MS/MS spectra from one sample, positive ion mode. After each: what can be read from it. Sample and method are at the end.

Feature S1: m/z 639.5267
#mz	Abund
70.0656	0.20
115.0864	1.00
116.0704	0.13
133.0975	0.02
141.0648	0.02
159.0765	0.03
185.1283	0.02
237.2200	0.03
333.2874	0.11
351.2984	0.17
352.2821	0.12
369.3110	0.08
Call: C37H71N2O6+; most likely C37H70N2O6 as [M+H]+. No structure assigned. It comes off at 1097 s.
Annotated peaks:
- m/z 70.0656 C4H8N+
- m/z 115.0864 C5H11N2O+
- m/z 116.0704 C5H10NO2+
- m/z 369.3110 C21H41N2O3+

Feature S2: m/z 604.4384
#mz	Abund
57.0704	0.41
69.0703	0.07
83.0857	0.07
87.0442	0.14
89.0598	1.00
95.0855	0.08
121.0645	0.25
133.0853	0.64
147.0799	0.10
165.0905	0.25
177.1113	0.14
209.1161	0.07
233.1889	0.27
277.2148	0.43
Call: C32H62NO9+; most likely C32H58O9 as [M+NH4]+. No structure assigned. It comes off at 1211 s.
Structure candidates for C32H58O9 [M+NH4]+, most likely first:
- CCOCCOCCOCCOCCOCCOCCOCCOCCOc1ccc(C(C)(C)CC(C)(C)C)cc1 (in silico) (0.18)
- something else (0.82)
Annotated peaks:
- m/z 57.0704 C4H9+
- m/z 69.0703 C5H9+
- m/z 83.0857 C6H11+
- m/z 87.0442 C4H7O2+
- m/z 95.0855 C7H11+
- m/z 121.0645 C8H9O+
- m/z 147.0799 C10H11O+
- m/z 165.0905 C10H13O2+
- m/z 209.1161 C12H17O3+
- m/z 233.1889 C16H25O+
- m/z 277.2148 C18H29O2+

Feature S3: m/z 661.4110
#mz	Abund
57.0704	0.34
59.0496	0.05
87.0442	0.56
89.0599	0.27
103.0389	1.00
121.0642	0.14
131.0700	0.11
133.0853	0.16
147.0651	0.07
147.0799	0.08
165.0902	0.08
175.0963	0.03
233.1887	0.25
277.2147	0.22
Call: Composition C34H61O12+; not identified further. It comes off at 1212 s.
Annotated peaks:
- m/z 57.0704 C4H9+
- m/z 59.0496 C3H7O+
- m/z 87.0442 C4H7O2+
- m/z 89.0599 C4H9O2+
- m/z 103.0389 C4H7O3+
- m/z 121.0642 C8H9O+
- m/z 131.0700 C6H11O3+
- m/z 133.0853 C6H13O3+
- m/z 147.0651 C6H11O4+
- m/z 147.0799 C10H11O+
- m/z 165.0902 C10H13O2+
- m/z 233.1887 C16H25O+
- m/z 277.2147 C18H29O2+

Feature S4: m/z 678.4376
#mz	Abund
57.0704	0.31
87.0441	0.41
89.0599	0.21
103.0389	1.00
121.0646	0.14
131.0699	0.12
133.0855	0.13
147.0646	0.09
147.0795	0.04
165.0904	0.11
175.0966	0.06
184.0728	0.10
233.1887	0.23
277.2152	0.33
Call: C34H64NO12+; most likely C34H60O12 as [M+NH4]+. No structure assigned. It comes off at 1210 s.
Structure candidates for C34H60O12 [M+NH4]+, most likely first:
- CC(C)(C)CC(C)(C)c1ccc(OCCOCCOCCOCCOCCOCCOCCOCCOCCOCC(=O)O)cc1 (in silico) (0.13)
- CCCCCCCCc1ccc(OCCOCCOCCOCCOCCOCCOCCOCCOCCOCC(=O)O)cc1 (0.09)
- something else (0.78)
Annotated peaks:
- m/z 57.0704 C4H9+
- m/z 87.0441 C4H7O2+
- m/z 89.0599 C4H9O2+
- m/z 103.0389 C4H7O3+
- m/z 121.0646 C8H9O+
- m/z 131.0699 C6H11O3+
- m/z 133.0855 C6H13O3+
- m/z 147.0646 C6H11O4+
- m/z 165.0904 C10H13O2+
- m/z 175.0966 C8H15O4+
- m/z 184.0728 C9H12O4+•
- m/z 233.1887 C16H25O+
- m/z 277.2152 C18H29O2+

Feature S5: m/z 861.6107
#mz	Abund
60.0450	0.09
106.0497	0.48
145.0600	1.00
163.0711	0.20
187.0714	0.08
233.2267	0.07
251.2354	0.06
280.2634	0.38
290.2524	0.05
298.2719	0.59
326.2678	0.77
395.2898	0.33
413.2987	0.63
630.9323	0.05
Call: Composition C44H85N4O12+; not identified further. It comes off at 1203 s.
Annotated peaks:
- m/z 60.0450 C2H6NO+
- m/z 106.0497 C3H8NO3+
- m/z 145.0600 C5H9N2O3+
- m/z 163.0711 C5H11N2O4+
- m/z 187.0714 C7H11N2O4+
- m/z 233.2267 C17H29+
- m/z 280.2634 C18H34NO+
- m/z 326.2678 C19H36NO3+
- m/z 395.2898 C22H39N2O4+
- m/z 413.2987 C22H41N2O5+

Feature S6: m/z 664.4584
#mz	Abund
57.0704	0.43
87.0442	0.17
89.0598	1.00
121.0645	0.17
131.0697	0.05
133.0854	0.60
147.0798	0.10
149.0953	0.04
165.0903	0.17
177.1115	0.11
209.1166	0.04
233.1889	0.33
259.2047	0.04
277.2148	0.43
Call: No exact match. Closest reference: Nonoxynol-9, CCCCCCCCCc1ccc(OCCOCCOCCOCCOCCOCCOCCOCCOCCO)cc1 ([M+NH4]+ 634.4525), shifted by +30.0106 (+CH2O). Ion C34H66NO11+, neutral C34H62O11. Treat the relationship as a lead only. It comes off at 1201 s.
Annotated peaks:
- m/z 57.0704 C4H9+
- m/z 87.0442 C4H7O2+
- m/z 89.0598 C4H9O2+
- m/z 121.0645 C8H9O+
- m/z 131.0697 C6H11O3+
- m/z 133.0854 C6H13O3+
- m/z 147.0798 C10H11O+
- m/z 149.0953 C10H13O+
- m/z 165.0903 C10H13O2+
- m/z 177.1115 C8H17O4+
- m/z 209.1166 C12H17O3+
- m/z 277.2148 C18H29O2+

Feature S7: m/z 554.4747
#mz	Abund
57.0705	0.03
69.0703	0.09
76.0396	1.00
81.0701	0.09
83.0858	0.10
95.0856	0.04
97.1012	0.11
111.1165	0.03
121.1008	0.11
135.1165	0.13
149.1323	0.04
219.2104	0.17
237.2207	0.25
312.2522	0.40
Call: Composition C33H64NO5+; not identified further. Likely class: Carboxylic acids and derivatives. It comes off at 1177 s.
Annotated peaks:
- m/z 69.0703 C5H9+
- m/z 76.0396 C2H6NO2+
- m/z 81.0701 C6H9+
- m/z 83.0858 C6H11+
- m/z 97.1012 C7H13+
- m/z 121.1008 C9H13+
- m/z 135.1165 C10H15+
- m/z 219.2104 C16H27+
- m/z 237.2207 C16H29O+
- m/z 312.2522 C18H34NO3+

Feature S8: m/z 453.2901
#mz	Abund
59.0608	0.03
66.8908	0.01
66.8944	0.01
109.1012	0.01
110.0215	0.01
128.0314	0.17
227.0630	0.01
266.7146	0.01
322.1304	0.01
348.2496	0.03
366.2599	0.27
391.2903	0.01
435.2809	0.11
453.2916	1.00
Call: C22H42N2NaO6+; most likely C22H42N2O6 as [M+Na]+. No structure assigned. Likely class: Carboxylic acids and derivatives. It comes off at 1208 s.
Structure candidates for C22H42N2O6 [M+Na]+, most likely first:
- N-3-hydroxy-13-methyl-hexadecanoyl glycyl-serine, CC(C)CCCCCCCCCCCC(O)CC(=O)NCC(=O)NC(CO)C(=O)O (0.44)
- CCCCCCCCCCCCCCC(O)CC(=O)NCC(=O)NC(CO)C(=O)O (in silico) (0.05)
- something else (0.51)
Annotated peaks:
- m/z 59.0608 C2H7N2+
- m/z 109.1012 C8H13+
- m/z 110.0215 C3H5NNaO2+
- m/z 128.0314 C3H7NNaO3+
- m/z 227.0630 C7H12N2NaO5+
- m/z 348.2496 C19H35NNaO3+ loss of C3H7NO3
- m/z 366.2599 C19H37NNaO4+ loss of C3H5NO2
- m/z 435.2809 C22H40N2NaO5+ loss of H2O
- m/z 453.2916 C22H42N2NaO6+ precursor

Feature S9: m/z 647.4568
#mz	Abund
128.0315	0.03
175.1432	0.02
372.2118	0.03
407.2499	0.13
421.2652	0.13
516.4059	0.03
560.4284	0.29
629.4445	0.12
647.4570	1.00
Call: C35H64N2NaO7+; most likely C35H64N2O7 as [M+Na]+. No structure assigned. Likely class: Carboxylic acids and derivatives. It comes off at 1191 s.
Structure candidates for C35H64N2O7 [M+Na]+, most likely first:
- CCCCC=CCCCCCCCC(=O)OC(CCCCCCCC)CCCCCCC(=O)NCC(=O)NC(CO)C(=O)O (0.18)
- CC(C)CCCCCCCC=CCCC(=O)OC(CCCCCCCCCC(C)C)CC(=O)NCC(=O)NC(CO)C(=O)O (in silico) (0.09)
- CCCCCC=CCCCCCCCC(=O)OC(CCCCCCC)CCCCCCC(=O)NCC(=O)NC(CO)C(=O)O (0.05)
- something else (0.68)
Annotated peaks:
- m/z 128.0315 C3H7NNaO3+
- m/z 175.1432 C8H19N2O2+
- m/z 407.2499 C20H36N2NaO5+
- m/z 421.2652 C21H38N2NaO5+
- m/z 516.4059 C32H54NO4+ loss of C3H10NNaO3
- m/z 647.4570 C35H64N2NaO7+ precursor

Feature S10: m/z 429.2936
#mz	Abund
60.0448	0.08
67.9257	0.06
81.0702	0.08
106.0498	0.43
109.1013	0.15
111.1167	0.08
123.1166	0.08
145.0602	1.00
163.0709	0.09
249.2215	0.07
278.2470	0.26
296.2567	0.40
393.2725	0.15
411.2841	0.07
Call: C22H41N2O6+; most likely C22H40N2O6 as [M+H]+. No structure assigned. It comes off at 1142 s.
Annotated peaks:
- m/z 60.0448 C2H6NO+
- m/z 81.0702 C6H9+
- m/z 106.0498 C3H8NO3+
- m/z 109.1013 C8H13+
- m/z 111.1167 C8H15+
- m/z 123.1166 C9H15+
- m/z 145.0602 C5H9N2O3+
- m/z 163.0709 C5H11N2O4+
- m/z 249.2215 C17H29O+ loss of C5H12N2O5
- m/z 278.2470 C18H32NO+ loss of C4H9NO5
- m/z 296.2567 C18H34NO2+ loss of C4H7NO4
- m/z 411.2841 C22H39N2O5+ loss of H2O

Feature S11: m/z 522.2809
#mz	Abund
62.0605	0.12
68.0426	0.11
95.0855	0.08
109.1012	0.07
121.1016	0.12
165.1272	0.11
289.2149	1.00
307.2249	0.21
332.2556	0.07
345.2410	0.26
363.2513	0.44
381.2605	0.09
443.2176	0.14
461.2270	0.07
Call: Composition C24H45NO9P+; not identified further. It comes off at 1110 s.
Annotated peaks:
- m/z 62.0605 C2H8NO+
- m/z 95.0855 C7H11+
- m/z 109.1012 C8H13+
- m/z 121.1016 C9H13+
- m/z 165.1272 C11H17O+
- m/z 289.2149 C19H29O2+
- m/z 345.2410 C22H33O3+ loss of C2H12NO6P
- m/z 363.2513 C22H35O4+ loss of C2H10NO5P
- m/z 443.2176 C22H36O7P+ loss of C2H9NO2

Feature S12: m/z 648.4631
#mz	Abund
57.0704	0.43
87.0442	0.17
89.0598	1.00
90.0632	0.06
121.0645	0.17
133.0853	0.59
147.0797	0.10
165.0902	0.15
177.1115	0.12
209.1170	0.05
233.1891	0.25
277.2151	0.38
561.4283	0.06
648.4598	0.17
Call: C34H66NO10+; most likely C34H62O10 as [M+NH4]+. No structure assigned. Likely class: Benzene and substituted derivatives. It comes off at 1205 s.
Structure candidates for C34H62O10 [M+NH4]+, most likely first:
- CCOCCOCCOCCOCCOCCOCCOCCOCCOCCOc1ccc(C(C)(C)CC(C)(C)C)cc1 (in silico) (0.19)
- something else (0.81)
Annotated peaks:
- m/z 57.0704 C4H9+
- m/z 87.0442 C4H7O2+
- m/z 121.0645 C8H9O+
- m/z 147.0797 C10H11O+
- m/z 165.0902 C10H13O2+
- m/z 209.1170 C12H17O3+
- m/z 233.1891 C16H25O+
- m/z 277.2151 C18H29O2+
- m/z 648.4598 C34H66NO10+ precursor

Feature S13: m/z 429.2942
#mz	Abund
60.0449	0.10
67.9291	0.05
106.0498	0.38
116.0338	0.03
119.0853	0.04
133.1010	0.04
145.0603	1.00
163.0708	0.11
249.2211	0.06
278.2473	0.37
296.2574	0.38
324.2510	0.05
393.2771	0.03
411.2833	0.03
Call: C22H41N2O6+; most likely C22H40N2O6 as [M+H]+. No structure assigned. It comes off at 1117 s.
Annotated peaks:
- m/z 60.0449 C2H6NO+
- m/z 106.0498 C3H8NO3+
- m/z 133.1010 C10H13+
- m/z 145.0603 C5H9N2O3+
- m/z 163.0708 C5H11N2O4+
- m/z 249.2211 C17H29O+ loss of C5H12N2O5
- m/z 278.2473 C18H32NO+ loss of C4H9NO5
- m/z 296.2574 C18H34NO2+ loss of C4H7NO4

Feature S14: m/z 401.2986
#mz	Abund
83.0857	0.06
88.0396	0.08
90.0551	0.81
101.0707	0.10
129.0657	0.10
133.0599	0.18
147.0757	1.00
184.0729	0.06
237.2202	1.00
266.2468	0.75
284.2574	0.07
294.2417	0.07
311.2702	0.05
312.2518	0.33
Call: C21H41N2O5+; most likely C21H40N2O5 as [M+H]+. No structure assigned. It comes off at 1213 s.
Structure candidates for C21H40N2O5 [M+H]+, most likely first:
- CCCCCCCCCCCCCC(O)CC(=O)NCC(=O)NC(C)C(=O)O (in silico) (0.14)
- something else (0.86)
Annotated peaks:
- m/z 83.0857 C6H11+
- m/z 88.0396 C3H6NO2+
- m/z 90.0551 C3H8NO2+
- m/z 101.0707 C4H9N2O+
- m/z 129.0657 C5H9N2O2+
- m/z 133.0599 C4H9N2O3+
- m/z 147.0757 C5H11N2O3+
- m/z 237.2202 C16H29O+ loss of C5H12N2O4
- m/z 266.2468 C17H32NO+ loss of C4H9NO4
- m/z 284.2574 C17H34NO2+ loss of C4H7NO3
- m/z 294.2417 C18H32NO2+ loss of C3H9NO3
- m/z 311.2702 C18H35N2O2+ loss of C3H6O3
- m/z 312.2518 C18H34NO3+ loss of C3H7NO2

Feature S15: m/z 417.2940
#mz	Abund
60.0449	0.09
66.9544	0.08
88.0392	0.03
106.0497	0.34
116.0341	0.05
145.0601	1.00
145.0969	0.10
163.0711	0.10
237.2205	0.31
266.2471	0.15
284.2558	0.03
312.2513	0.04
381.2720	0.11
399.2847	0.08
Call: C21H41N2O6+; most likely C21H40N2O6 as [M+H]+. No structure assigned. Likely class: Carboxylic acids and derivatives. It comes off at 1151 s.
Structure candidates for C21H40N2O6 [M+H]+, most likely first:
- CCCCCCCCCCCCCC(O)CC(=O)NCC(=O)NC(CO)C(=O)O (in silico) (0.15)
- CC(C)CCCCCCCCCCC(O)CC(=O)NCC(=O)NC(CO)C(=O)O (in silico) (0.06)
- something else (0.79)
Annotated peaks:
- m/z 60.0449 C2H6NO+
- m/z 106.0497 C3H8NO3+
- m/z 116.0341 C4H6NO3+
- m/z 145.0601 C5H9N2O3+
- m/z 145.0969 C6H13N2O2+
- m/z 163.0711 C5H11N2O4+
- m/z 237.2205 C16H29O+ loss of C5H12N2O5
- m/z 266.2471 C17H32NO+ loss of C4H9NO5
- m/z 399.2847 C21H39N2O5+ loss of H2O

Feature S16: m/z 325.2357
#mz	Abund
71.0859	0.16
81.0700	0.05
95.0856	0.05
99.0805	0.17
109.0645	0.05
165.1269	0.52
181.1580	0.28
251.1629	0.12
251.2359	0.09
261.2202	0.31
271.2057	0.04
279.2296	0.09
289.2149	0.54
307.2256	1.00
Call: Level 3: related to FA 18:2;O, with +CO (+27.9949 Da). Ion C19H33O4+, neutral C19H32O4. The scaffold is a hypothesis. It comes off at 1166 s.
Annotated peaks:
- m/z 81.0700 C6H9+
- m/z 95.0856 C7H11+
- m/z 99.0805 C6H11O+
- m/z 109.0645 C7H9O+
- m/z 165.1269 C11H17O+ loss of C8H16O3
- m/z 181.1580 C12H21O+ loss of C7H12O3
- m/z 251.1629 C15H23O3+ loss of C4H10O
- m/z 251.2359 C17H31O+ loss of C2H2O3
- m/z 261.2202 C18H29O+ loss of CH2O2 + H2O
- m/z 271.2057 C19H27O+ loss of 3 H2O
- m/z 289.2149 C19H29O2+ loss of 2 H2O
- m/z 307.2256 C19H31O3+ loss of H2O

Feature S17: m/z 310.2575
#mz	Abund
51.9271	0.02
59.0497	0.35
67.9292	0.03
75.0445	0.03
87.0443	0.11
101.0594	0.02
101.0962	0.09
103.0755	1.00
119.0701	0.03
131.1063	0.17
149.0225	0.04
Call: C15H36NO5+; most likely C15H32O5 as [M+NH4]+. No structure assigned. It comes off at 1116 s.
Structure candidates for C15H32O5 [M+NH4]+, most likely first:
- CCCCOCCOCCOCOCCOCCCC (in silico) (0.19)
- something else (0.81)
Annotated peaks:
- m/z 59.0497 C3H7O+
- m/z 87.0443 C4H7O2+
- m/z 101.0962 C6H13O+
- m/z 103.0755 C5H11O2+
- m/z 131.1063 C7H15O2+ loss of C8H21NO3

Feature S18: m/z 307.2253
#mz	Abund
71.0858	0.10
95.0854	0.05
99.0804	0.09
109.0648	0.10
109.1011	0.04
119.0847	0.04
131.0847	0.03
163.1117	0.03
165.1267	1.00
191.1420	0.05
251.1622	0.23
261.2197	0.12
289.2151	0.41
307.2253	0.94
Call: Composition C19H31O3+; not identified further. May be an in-source fragment of S16. It comes off at 1168 s.
Annotated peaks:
- m/z 71.0858 C5H11+
- m/z 95.0854 C7H11+
- m/z 99.0804 C6H11O+
- m/z 109.0648 C7H9O+ loss of C12H22O2
- m/z 165.1267 C11H17O+ loss of C8H14O2
- m/z 191.1420 C13H19O+ loss of C6H12O2
- m/z 289.2151 C19H29O2+ loss of H2O
- m/z 307.2253 C19H31O3+ precursor

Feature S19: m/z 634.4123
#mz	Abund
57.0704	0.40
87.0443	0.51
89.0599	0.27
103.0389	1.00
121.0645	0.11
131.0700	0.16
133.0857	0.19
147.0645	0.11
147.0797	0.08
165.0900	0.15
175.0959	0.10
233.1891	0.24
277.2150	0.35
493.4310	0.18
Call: C32H60NO11+; most likely C32H56O11 as [M+NH4]+. No structure assigned. It comes off at 1214 s.
Structure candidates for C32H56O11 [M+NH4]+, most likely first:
- CC(C)(C)CC(C)(C)c1ccc(OCCOCCOCCOCCOCCOCCOCCOCCOCC(=O)O)cc1 (in silico) (0.09)
- CCCCCCCCc1ccccc1OCCOCCOCCOCCOCCOCCOCCOCCOCC(=O)O (0.06)
- CCCCCCCCc1ccc(OCCOCCOCCOCCOCCOCCOCCOCCOCC(=O)O)cc1 (0.03)
- something else (0.82)
Annotated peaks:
- m/z 57.0704 C4H9+
- m/z 87.0443 C4H7O2+
- m/z 89.0599 C4H9O2+
- m/z 103.0389 C4H7O3+
- m/z 121.0645 C8H9O+
- m/z 131.0700 C6H11O3+
- m/z 133.0857 C6H13O3+
- m/z 147.0645 C6H11O4+
- m/z 147.0797 C10H11O+
- m/z 165.0900 C10H13O2+
- m/z 175.0959 C8H15O4+
- m/z 233.1891 C16H25O+
- m/z 277.2150 C18H29O2+

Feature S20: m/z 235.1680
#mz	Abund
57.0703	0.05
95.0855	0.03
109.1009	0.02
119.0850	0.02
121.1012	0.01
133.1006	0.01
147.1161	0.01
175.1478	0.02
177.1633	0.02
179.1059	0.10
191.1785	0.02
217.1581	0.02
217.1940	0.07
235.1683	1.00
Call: C15H23O2+; most likely C15H22O2 as [M+H]+. No structure assigned. It comes off at 1206 s.
Annotated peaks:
- m/z 57.0703 C4H9+ loss of C11H14O2
- m/z 95.0855 C7H11+ loss of C8H12O2
- m/z 109.1009 C8H13+ loss of C7H10O2
- m/z 119.0850 C9H11+ loss of C6H12O2
- m/z 121.1012 C9H13+ loss of C6H10O2
- m/z 133.1006 C10H13+ loss of C5H10O2
- m/z 147.1161 C11H15+ loss of C4H8O2
- m/z 175.1478 C13H19+ loss of C2H4O2
- m/z 177.1633 C13H21+ loss of C2H2O2
- m/z 179.1059 C11H15O2+ loss of C4H8
- m/z 191.1785 C14H23+ loss of CO2
- m/z 217.1581 C15H21O+ loss of H2O
- m/z 235.1683 C15H23O2+ precursor

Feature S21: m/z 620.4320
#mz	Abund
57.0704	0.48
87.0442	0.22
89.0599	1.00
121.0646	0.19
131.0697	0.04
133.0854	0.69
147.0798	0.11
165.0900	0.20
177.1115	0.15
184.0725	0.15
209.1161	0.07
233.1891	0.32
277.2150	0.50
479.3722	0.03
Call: Level 3: related to the [M+NH4]+ ion of Nonoxynol-9, CCCCCCCCCc1ccc(OCCOCCOCCOCCOCCOCCOCCOCCOCCO)cc1, with -CH2 (-14.0157 Da). Likely C32H58O10, observed as [M+NH4]+. Probably one CH2 fewer (demethylated form or lower homolog); the site is not known. Treat the relationship as a lead only. It comes off at 1214 s.
Annotated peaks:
- m/z 57.0704 C4H9+
- m/z 87.0442 C4H7O2+
- m/z 89.0599 C4H9O2+
- m/z 121.0646 C8H9O+
- m/z 131.0697 C6H11O3+
- m/z 133.0854 C6H13O3+
- m/z 147.0798 C10H11O+
- m/z 165.0900 C10H13O2+
- m/z 177.1115 C8H17O4+
- m/z 209.1161 C12H17O3+
- m/z 233.1891 C16H25O+
- m/z 277.2150 C18H29O2+

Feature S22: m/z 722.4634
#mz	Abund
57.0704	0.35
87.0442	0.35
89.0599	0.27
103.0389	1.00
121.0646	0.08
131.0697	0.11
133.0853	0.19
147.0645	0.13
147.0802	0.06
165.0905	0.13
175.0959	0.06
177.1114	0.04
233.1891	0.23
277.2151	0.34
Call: C36H68NO13+; most likely C36H64O13 as [M+NH4]+. No structure assigned. It comes off at 1206 s.
Structure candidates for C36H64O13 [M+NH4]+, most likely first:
- CC(C)(C)CC(C)(C)c1ccc(OCCOCCOCCOCCOCCOCCOCCOCCOCCOCCOCC(=O)O)cc1 (0.49)
- CCCCCCCCc1ccc(OCCOCCOCCOCCOCCOCCOCCOCCOCCOCCOCC(=O)O)cc1 (0.27)
- something else (0.24)
Annotated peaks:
- m/z 57.0704 C4H9+
- m/z 87.0442 C4H7O2+
- m/z 89.0599 C4H9O2+
- m/z 103.0389 C4H7O3+
- m/z 121.0646 C8H9O+
- m/z 131.0697 C6H11O3+
- m/z 133.0853 C6H13O3+
- m/z 147.0645 C6H11O4+
- m/z 147.0802 C10H11O+
- m/z 165.0905 C10H13O2+
- m/z 175.0959 C8H15O4+
- m/z 233.1891 C16H25O+
- m/z 277.2151 C18H29O2+

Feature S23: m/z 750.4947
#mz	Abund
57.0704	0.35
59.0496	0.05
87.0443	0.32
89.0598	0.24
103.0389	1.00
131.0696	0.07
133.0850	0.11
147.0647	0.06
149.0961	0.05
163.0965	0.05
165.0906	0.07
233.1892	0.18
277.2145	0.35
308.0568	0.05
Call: C38H72NO13+; most likely C38H68O13 as [M+NH4]+. No structure assigned. It comes off at 1206 s.
Annotated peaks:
- m/z 57.0704 C4H9+
- m/z 59.0496 C3H7O+
- m/z 87.0443 C4H7O2+
- m/z 89.0598 C4H9O2+
- m/z 103.0389 C4H7O3+
- m/z 131.0696 C6H11O3+
- m/z 133.0850 C6H13O3+
- m/z 147.0647 C6H11O4+
- m/z 149.0961 C10H13O+
- m/z 163.0965 C7H15O4+
- m/z 165.0906 C10H13O2+
- m/z 233.1892 C16H25O+

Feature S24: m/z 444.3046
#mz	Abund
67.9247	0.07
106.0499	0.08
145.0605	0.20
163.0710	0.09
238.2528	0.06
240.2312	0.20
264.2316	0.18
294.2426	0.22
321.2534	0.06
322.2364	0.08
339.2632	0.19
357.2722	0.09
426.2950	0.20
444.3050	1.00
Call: Best ion formula, uncertain: C22H42N3O6+. It comes off at 1203 s.
Annotated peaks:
- m/z 106.0499 C3H8NO3+
- m/z 145.0605 C5H9N2O3+
- m/z 163.0710 C5H11N2O4+
- m/z 238.2528 C16H32N+
- m/z 240.2312 C15H30NO+
- m/z 264.2316 C17H30NO+ loss of C5H12N2O5
- m/z 294.2426 C18H32NO2+ loss of C4H10N2O4
- m/z 321.2534 C19H33N2O2+ loss of C3H9NO4
- m/z 322.2364 C19H32NO3+ loss of C3H10N2O3
- m/z 339.2632 C19H35N2O3+ loss of C3H7NO3
- m/z 426.2950 C22H40N3O5+ loss of H2O
- m/z 444.3050 C22H42N3O6+ precursor

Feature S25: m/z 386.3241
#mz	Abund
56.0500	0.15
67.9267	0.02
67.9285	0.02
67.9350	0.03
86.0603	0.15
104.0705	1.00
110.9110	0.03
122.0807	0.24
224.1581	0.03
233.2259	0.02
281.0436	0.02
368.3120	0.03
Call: Composition C22H44NO4+; not identified further. Likely class: Fatty Acyls. It comes off at 1202 s.
Annotated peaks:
- m/z 56.0500 C3H6N+
- m/z 86.0603 C4H8NO+
- m/z 104.0705 C4H10NO2+
- m/z 122.0807 C4H12NO3+

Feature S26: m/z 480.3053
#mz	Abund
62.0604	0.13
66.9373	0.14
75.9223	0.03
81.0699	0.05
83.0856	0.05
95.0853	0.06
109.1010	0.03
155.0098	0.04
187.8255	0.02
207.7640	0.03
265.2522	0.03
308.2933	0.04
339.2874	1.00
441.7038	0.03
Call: lysophosphatidylethanolamine; LPE 18:1; C23H46NO7P; [M+H]+. It comes off at 1197 s.
Annotated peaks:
- m/z 62.0604 C2H8NO+
- m/z 81.0699 C6H9+
- m/z 83.0856 C6H11+
- m/z 95.0853 C7H11+
- m/z 308.2933 C20H38NO+ loss of C3H9O6P
- m/z 339.2874 C21H39O3+ loss of C2H8NO4P

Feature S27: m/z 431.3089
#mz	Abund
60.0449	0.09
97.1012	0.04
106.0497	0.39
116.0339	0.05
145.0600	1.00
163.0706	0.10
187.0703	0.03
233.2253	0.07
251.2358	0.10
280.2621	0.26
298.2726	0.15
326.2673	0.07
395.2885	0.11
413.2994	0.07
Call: C22H43N2O6+; most likely C22H42N2O6 as [M+H]+. No structure assigned. It comes off at 1205 s.
Structure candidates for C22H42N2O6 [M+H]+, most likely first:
- N-3-hydroxy-13-methyl-hexadecanoyl glycyl-serine, CC(C)CCCCCCCCCCCC(O)CC(=O)NCC(=O)NC(CO)C(=O)O (0.30)
- CCCCCCCCCCCCCCC(O)CC(=O)NCC(=O)NC(CO)C(=O)O (in silico) (0.03)
- CCCC(C)CCCCCCCCCC(O)CC(=O)NCC(=O)NC(CO)C(=O)O (0.03)
- something else (0.64)
Annotated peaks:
- m/z 60.0449 C2H6NO+
- m/z 106.0497 C3H8NO3+
- m/z 116.0339 C4H6NO3+
- m/z 145.0600 C5H9N2O3+
- m/z 163.0706 C5H11N2O4+
- m/z 233.2253 C17H29+ loss of C5H14N2O6
- m/z 251.2358 C17H31O+ loss of C5H12N2O5
- m/z 280.2621 C18H34NO+ loss of C4H9NO5
- m/z 298.2726 C18H36NO2+ loss of C4H7NO4
- m/z 326.2673 C19H36NO3+ loss of C3H7NO3
- m/z 395.2885 C22H39N2O4+ loss of 2 H2O
- m/z 413.2994 C22H41N2O5+ loss of H2O

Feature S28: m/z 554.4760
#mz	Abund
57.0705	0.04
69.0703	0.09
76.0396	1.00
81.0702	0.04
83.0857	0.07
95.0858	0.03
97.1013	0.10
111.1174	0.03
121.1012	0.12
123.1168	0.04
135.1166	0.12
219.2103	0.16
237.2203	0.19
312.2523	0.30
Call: Composition C33H64NO5+; not identified further. It comes off at 1113 s.
Annotated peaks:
- m/z 69.0703 C5H9+
- m/z 76.0396 C2H6NO2+
- m/z 83.0857 C6H11+
- m/z 97.1013 C7H13+
- m/z 121.1012 C9H13+
- m/z 135.1166 C10H15+
- m/z 219.2103 C16H27+
- m/z 237.2203 C16H29O+
- m/z 312.2523 C18H34NO3+

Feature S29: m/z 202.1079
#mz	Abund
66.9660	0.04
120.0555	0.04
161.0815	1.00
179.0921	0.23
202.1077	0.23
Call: Composition C10H12N5+; not identified further. It comes off at 1137 s.
Annotated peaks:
- m/z 120.0555 C6H6N3+ loss of C4H6N2
- m/z 161.0815 C8H9N4+ loss of C2H3N
- m/z 202.1077 C10H12N5+ precursor

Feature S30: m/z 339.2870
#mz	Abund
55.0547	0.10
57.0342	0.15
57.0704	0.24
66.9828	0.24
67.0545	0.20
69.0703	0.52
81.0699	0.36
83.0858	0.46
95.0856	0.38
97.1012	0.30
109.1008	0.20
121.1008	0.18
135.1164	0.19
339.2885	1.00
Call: C21H39O3+; most likely C21H40O4 as [M+H-H2O]+. No structure assigned. It comes off at 1201 s.
Annotated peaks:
- m/z 55.0547 C4H7+
- m/z 57.0342 C3H5O+
- m/z 57.0704 C4H9+
- m/z 67.0545 C5H7+
- m/z 69.0703 C5H9+
- m/z 81.0699 C6H9+
- m/z 83.0858 C6H11+
- m/z 95.0856 C7H11+
- m/z 97.1012 C7H13+
- m/z 109.1008 C8H13+
- m/z 121.1008 C9H13+
- m/z 135.1164 C10H15+
- m/z 339.2885 C21H39O3+ precursor

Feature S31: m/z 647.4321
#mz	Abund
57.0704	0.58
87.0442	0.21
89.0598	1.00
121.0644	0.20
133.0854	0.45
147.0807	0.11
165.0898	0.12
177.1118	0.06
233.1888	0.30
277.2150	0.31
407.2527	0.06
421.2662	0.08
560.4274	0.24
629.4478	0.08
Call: C34H63O11+; most likely C34H62O11 as [M+H]+. No structure assigned. It comes off at 1199 s.
Structure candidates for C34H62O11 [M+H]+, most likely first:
- Oxtoxynol-10, CC(C)(C)CC(C)(C)c1ccc(OCCOCCOCCOCCOCCOCCOCCOCCOCCOCCO)cc1 (0.46)
- something else (0.54)
Annotated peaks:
- m/z 57.0704 C4H9+
- m/z 87.0442 C4H7O2+
- m/z 89.0598 C4H9O2+
- m/z 121.0644 C8H9O+
- m/z 133.0854 C6H13O3+
- m/z 147.0807 C10H11O+
- m/z 165.0898 C10H13O2+
- m/z 177.1118 C8H17O4+
- m/z 233.1888 C16H25O+
- m/z 277.2150 C18H29O2+

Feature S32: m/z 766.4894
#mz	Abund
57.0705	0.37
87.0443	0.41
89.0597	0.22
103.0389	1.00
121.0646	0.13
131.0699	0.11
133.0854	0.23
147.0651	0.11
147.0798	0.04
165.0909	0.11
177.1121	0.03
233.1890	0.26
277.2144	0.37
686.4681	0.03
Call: C38H72NO14+; most likely C38H68O14 as [M+NH4]+. No structure assigned. Likely class: Benzene and substituted derivatives. It comes off at 1202 s.
Structure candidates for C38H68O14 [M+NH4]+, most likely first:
- CCCCCCCCc1ccc(OCCOCCOCCOCCOCCOCCOCCOCCOCCOCCOCCOCC(=O)O)cc1 (0.16)
- CC(C)(C)CC(C)(C)c1ccc(OCCOCCOCCOCCOCCOCCOCCOCCOCCOCCOCCOCC(=O)O)cc1 (in silico) (0.16)
- something else (0.68)
Annotated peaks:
- m/z 57.0705 C4H9+
- m/z 87.0443 C4H7O2+
- m/z 89.0597 C4H9O2+
- m/z 103.0389 C4H7O3+
- m/z 121.0646 C8H9O+
- m/z 131.0699 C6H11O3+
- m/z 133.0854 C6H13O3+
- m/z 147.0651 C6H11O4+
- m/z 147.0798 C10H11O+
- m/z 165.0909 C10H13O2+
- m/z 233.1890 C16H25O+

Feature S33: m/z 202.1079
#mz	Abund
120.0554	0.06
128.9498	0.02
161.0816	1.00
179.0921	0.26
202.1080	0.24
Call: Composition C10H12N5+; not identified further. It comes off at 1182 s.
Annotated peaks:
- m/z 120.0554 C6H6N3+ loss of C4H6N2
- m/z 161.0816 C8H9N4+ loss of C2H3N
- m/z 202.1080 C10H12N5+ precursor

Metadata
Organism: Lentibacter algarum
Acquired on: Q Exactive Plus
Preparation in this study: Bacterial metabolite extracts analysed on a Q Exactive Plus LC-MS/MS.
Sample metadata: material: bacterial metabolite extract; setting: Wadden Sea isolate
Data set: microbeMASST submission MPI Bremen
Accession: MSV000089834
